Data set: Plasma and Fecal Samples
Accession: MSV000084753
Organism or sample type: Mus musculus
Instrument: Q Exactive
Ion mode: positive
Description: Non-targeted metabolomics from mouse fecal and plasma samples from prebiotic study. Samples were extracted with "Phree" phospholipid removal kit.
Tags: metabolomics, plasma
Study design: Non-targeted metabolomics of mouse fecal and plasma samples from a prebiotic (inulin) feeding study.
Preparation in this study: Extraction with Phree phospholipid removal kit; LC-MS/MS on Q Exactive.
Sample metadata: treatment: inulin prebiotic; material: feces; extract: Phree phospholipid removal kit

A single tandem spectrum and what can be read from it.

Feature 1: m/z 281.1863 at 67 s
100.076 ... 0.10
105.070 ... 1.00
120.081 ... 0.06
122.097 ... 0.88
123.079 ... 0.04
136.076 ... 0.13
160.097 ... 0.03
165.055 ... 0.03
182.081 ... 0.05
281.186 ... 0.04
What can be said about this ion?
Tentative composition C15H25N2O3+.
Peak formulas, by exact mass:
100.076: C5H10NO+
105.070: C8H9+
120.081: C8H10N+
122.097: C8H12N+
136.076: C8H10NO+
182.081: C9H12NO3+ (loss of C6H13N)
281.186: C15H25N2O3+ (precursor)
